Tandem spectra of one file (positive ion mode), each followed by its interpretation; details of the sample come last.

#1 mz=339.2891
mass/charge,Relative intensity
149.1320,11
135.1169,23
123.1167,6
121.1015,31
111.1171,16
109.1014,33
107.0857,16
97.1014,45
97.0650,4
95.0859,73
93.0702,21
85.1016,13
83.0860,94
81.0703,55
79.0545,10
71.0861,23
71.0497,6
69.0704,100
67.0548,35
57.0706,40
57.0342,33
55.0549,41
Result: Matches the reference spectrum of MG 18:1: C21H40O4, ion [M+H-H2O]+. Compound class: monoacylglycerol. RT 6.1 min.
Fragment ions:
  149.1320: C11H17+
  123.1167: C9H15+
  111.1171: C8H15+
  109.1014: C8H13+
  107.0857: C8H11+
  97.1014: C7H13+
  97.0650: C6H9O+
  95.0859: C7H11+
  93.0702: C7H9+
  85.1016: C6H13+
  83.0860: C6H11+
  81.0703: C6H9+
  79.0545: C6H7+
  71.0861: C5H11+
  71.0497: C4H7O+
  69.0704: C5H9+
  67.0548: C5H7+
  57.0706: C4H9+
  57.0342: C3H5O+
  55.0549: C4H7+

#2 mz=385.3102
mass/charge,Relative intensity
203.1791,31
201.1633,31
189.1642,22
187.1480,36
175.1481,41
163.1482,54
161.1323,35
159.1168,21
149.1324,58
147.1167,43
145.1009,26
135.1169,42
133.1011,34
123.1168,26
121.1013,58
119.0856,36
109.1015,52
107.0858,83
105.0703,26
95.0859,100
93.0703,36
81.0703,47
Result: [M+H-2H2O]+, C26H44O4, CCC1C(O)C2C3CCC(C(C)CCC(=O)O)C3(C)CCC2C2(C)CCC(O)CC12, Obeticholic acid [level 2]. (Lipids and lipid-like molecules > Steroids and steroid derivatives). RT 6.2 min.
Fragment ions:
  203.1791: C15H23+
  201.1633: C15H21+
  189.1642: C14H21+
  187.1480: C14H19+
  175.1481: C13H19+
  163.1482: C12H19+
  161.1323: C12H17+
  159.1168: C12H15+
  149.1324: C11H17+
  147.1167: C11H15+
  145.1009: C11H13+
  123.1168: C9H15+
  119.0856: C9H11+
  109.1015: C8H13+
  107.0858: C8H11+
  105.0703: C8H9+
  95.0859: C7H11+
  93.0703: C7H9+
  81.0703: C6H9+

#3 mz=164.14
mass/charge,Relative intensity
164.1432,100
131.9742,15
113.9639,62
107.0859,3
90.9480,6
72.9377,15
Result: Unassigned. RT 6.2 min.

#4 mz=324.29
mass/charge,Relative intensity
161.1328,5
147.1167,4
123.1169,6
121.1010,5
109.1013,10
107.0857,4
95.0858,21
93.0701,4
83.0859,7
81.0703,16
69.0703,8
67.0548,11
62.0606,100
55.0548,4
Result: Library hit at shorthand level: NAE 18:2 | C20H37NO2 | [M+H]+. Class: N-acylethanolamine. RT 6.5 min.
Fragment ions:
  161.1328: C12H17+
  147.1167: C11H15+
  123.1169: C9H15+
  109.1013: C8H13+
  107.0857: C8H11+
  95.0858: C7H11+
  93.0701: C7H9+
  83.0859: C6H11+
  81.0703: C6H9+
  69.0703: C5H9+
  67.0548: C5H7+
  62.0606: C2H8NO+
  55.0548: C4H7+

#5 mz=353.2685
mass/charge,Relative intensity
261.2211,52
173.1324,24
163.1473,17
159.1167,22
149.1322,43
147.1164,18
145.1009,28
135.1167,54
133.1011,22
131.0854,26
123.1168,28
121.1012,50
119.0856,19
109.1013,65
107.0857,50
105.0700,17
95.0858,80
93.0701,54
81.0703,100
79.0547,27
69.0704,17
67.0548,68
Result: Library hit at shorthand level: MG 18:3 | C21H36O4 | [M+H]+. (monoacylglycerol). RT 6.6 min.
Fragment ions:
  261.2211: C18H29O+ (loss of C3H8O3)
  173.1324: C13H17+
  163.1473: C12H19+
  159.1167: C12H15+
  149.1322: C11H17+
  147.1164: C11H15+
  145.1009: C11H13+
  131.0854: C10H11+
  123.1168: C9H15+
  119.0856: C9H11+
  109.1013: C8H13+
  107.0857: C8H11+
  105.0700: C8H9+
  95.0858: C7H11+
  93.0701: C7H9+
  81.0703: C6H9+
  79.0547: C6H7+
  69.0704: C5H9+
  67.0548: C5H7+

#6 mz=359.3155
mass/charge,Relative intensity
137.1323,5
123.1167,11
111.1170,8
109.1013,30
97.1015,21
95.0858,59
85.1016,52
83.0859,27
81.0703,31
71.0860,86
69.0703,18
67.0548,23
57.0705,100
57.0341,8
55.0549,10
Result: C21H42O4, seen as [M+H]+: MG 18:0. Class: monoacylglycerol. RT 6.7 min.
Fragment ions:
  137.1323: C10H17+
  123.1167: C9H15+
  111.1170: C8H15+
  109.1013: C8H13+
  97.1015: C7H13+
  95.0858: C7H11+
  85.1016: C6H13+
  83.0859: C6H11+
  81.0703: C6H9+
  71.0860: C5H11+
  69.0703: C5H9+
  67.0548: C5H7+
  57.0705: C4H9+
  57.0341: C3H5O+
  55.0549: C4H7+

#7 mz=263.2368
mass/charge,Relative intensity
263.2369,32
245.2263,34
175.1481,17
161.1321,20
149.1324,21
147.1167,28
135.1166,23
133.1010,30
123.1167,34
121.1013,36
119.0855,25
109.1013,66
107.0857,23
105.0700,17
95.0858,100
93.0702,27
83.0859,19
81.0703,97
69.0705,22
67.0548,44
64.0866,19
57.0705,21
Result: Level 2: 2,4,6-Tri-tert-butylphenol | C18H30O | [M+H]+ | CC(C)(C)c1cc(C(C)(C)C)c(O)c(C(C)(C)C)c1. Class: Benzenoids / Benzene and substituted derivatives. RT 7.4 min.
Fragment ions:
  263.2369: C18H31O+ precursor
  245.2263: C18H29+ (loss of H2O)
  175.1481: C13H19+ (loss of C5H12O)
  161.1321: C12H17+
  149.1324: C11H17+
  147.1167: C11H15+
  123.1167: C9H15+
  119.0855: C9H11+
  109.1013: C8H13+
  107.0857: C8H11+
  105.0700: C8H9+
  95.0858: C7H11+
  93.0702: C7H9+
  83.0859: C6H11+
  81.0703: C6H9+
  69.0705: C5H9+
  67.0548: C5H7+
  57.0705: C4H9+

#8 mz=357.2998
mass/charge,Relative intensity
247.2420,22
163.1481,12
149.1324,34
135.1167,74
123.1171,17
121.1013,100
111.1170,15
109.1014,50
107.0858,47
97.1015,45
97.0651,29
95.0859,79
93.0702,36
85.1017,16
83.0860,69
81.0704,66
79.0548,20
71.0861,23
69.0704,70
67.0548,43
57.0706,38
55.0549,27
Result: C21H40O4, seen as [M+H]+: MG 18:1. Class: monoacylglycerol. RT 7.5 min.
Fragment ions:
  247.2420: C18H31+
  163.1481: C12H19+
  149.1324: C11H17+
  123.1171: C9H15+
  111.1170: C8H15+
  109.1014: C8H13+
  107.0858: C8H11+
  97.1015: C7H13+
  97.0651: C6H9O+
  95.0859: C7H11+
  93.0702: C7H9+
  85.1017: C6H13+
  83.0860: C6H11+
  81.0704: C6H9+
  79.0548: C6H7+
  71.0861: C5H11+
  69.0704: C5H9+
  67.0548: C5H7+
  57.0706: C4H9+
  55.0549: C4H7+

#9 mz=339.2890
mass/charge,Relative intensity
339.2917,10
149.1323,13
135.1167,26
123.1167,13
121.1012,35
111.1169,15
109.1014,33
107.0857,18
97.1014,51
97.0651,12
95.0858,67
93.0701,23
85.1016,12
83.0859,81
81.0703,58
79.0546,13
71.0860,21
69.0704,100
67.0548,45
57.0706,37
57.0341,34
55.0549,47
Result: [M+H-H2O]+ of MG 18:1, C21H40O4; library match, given at the level the spectrum supports. The chain is known only by its carbons and double bonds. Belongs to monoacylglycerol. RT 7.5 min.
Fragment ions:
  339.2917: C21H39O3+ precursor
  149.1323: C11H17+
  123.1167: C9H15+
  111.1169: C8H15+
  109.1014: C8H13+
  107.0857: C8H11+
  97.1014: C7H13+
  97.0651: C6H9O+
  95.0858: C7H11+
  93.0701: C7H9+
  85.1016: C6H13+
  83.0859: C6H11+
  81.0703: C6H9+
  79.0546: C6H7+
  71.0860: C5H11+
  69.0704: C5H9+
  67.0548: C5H7+
  57.0706: C4H9+
  57.0341: C3H5O+
  55.0549: C4H7+

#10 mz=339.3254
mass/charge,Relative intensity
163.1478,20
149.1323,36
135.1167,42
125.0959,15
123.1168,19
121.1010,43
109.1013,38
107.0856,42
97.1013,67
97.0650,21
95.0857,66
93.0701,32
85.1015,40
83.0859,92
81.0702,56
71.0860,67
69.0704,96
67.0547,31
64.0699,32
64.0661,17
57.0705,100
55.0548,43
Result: [M+H]+ of FA 22:1, C22H42O2; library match, given at the level the spectrum supports. The chain is known only by its carbons and double bonds. Class: fatty acid. RT 7.6 min.
Fragment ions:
  163.1478: C12H19+
  149.1323: C11H17+
  125.0959: C8H13O+
  123.1168: C9H15+
  109.1013: C8H13+
  107.0856: C8H11+
  97.1013: C7H13+
  97.0650: C6H9O+
  95.0857: C7H11+
  93.0701: C7H9+
  85.1015: C6H13+
  83.0859: C6H11+
  81.0702: C6H9+
  71.0860: C5H11+
  69.0704: C5H9+
  67.0547: C5H7+
  57.0705: C4H9+
  55.0548: C4H7+

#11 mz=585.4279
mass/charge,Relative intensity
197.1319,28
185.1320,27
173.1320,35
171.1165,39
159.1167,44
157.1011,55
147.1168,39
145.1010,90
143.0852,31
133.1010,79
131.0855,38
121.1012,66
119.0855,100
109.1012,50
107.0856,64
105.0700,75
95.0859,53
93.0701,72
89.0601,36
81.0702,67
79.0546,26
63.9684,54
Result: Tentative: Antheraxanthin (C40H56O3, [M+H]+), CC(C=CC=C(C)C=CC1=C(C)CC(O)CC1(C)C)=CC=CC=C(C)C=CC=C(C)C=CC12OC1(C)CC(O)CC2(C)C, or a close isomer. (Lipids and lipid-like molecules > Prenol lipids). RT 8.1 min.
Fragment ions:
  197.1319: C15H17+
  185.1320: C14H17+
  173.1320: C13H17+
  171.1165: C13H15+
  159.1167: C12H15+
  157.1011: C12H13+
  147.1168: C11H15+
  145.1010: C11H13+
  143.0852: C11H11+
  131.0855: C10H11+
  119.0855: C9H11+
  109.1012: C8H13+
  107.0856: C8H11+
  105.0700: C8H9+
  95.0859: C7H11+
  93.0701: C7H9+

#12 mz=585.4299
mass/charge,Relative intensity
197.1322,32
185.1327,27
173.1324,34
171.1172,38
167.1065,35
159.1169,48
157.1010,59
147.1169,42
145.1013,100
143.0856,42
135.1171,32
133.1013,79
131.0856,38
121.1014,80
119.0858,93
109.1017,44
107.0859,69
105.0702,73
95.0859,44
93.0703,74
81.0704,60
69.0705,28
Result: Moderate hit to Antheraxanthin, CC(C=CC=C(C)C=CC1=C(C)CC(O)CC1(C)C)=CC=CC=C(C)C=CC=C(C)C=CC12OC1(C)CC(O)CC2(C)C; C40H56O3 as [M+H]+. The formula is firmer than the structure. Belongs to Lipids and lipid-like molecules / Prenol lipids. RT 8.5 min.
Fragment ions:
  197.1322: C15H17+
  185.1327: C14H17+
  173.1324: C13H17+
  171.1172: C13H15+
  159.1169: C12H15+
  157.1010: C12H13+
  147.1169: C11H15+
  145.1013: C11H13+
  143.0856: C11H11+
  131.0856: C10H11+
  119.0858: C9H11+
  109.1017: C8H13+
  107.0859: C8H11+
  105.0702: C8H9+
  95.0859: C7H11+
  93.0703: C7H9+

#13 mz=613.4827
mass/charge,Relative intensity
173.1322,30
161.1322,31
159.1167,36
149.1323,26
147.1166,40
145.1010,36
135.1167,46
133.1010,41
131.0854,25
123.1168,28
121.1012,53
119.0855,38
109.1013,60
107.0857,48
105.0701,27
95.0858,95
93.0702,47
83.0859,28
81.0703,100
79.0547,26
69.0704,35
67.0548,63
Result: C39H64O5, seen as [M+H]+: DG 36:6. Compound class: diacylglycerol. RT 8.7 min.
Fragment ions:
  173.1322: C13H17+
  161.1322: C12H17+
  159.1167: C12H15+
  149.1323: C11H17+
  147.1166: C11H15+
  145.1010: C11H13+
  131.0854: C10H11+
  123.1168: C9H15+
  119.0855: C9H11+
  109.1013: C8H13+
  107.0857: C8H11+
  105.0701: C8H9+
  95.0858: C7H11+
  93.0702: C7H9+
  83.0859: C6H11+
  81.0703: C6H9+
  79.0547: C6H7+
  69.0704: C5H9+
  67.0548: C5H7+

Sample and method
Organism: Euphorbiaceae
Mass spectrometer: Q-Exactive Plus
Preparation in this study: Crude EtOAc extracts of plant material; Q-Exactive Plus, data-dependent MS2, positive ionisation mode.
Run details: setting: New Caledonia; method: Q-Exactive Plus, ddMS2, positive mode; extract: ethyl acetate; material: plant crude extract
Data set: New Caledonian Euphorbiaceae part1
Tags: euphorbiaceae, new-caledonia
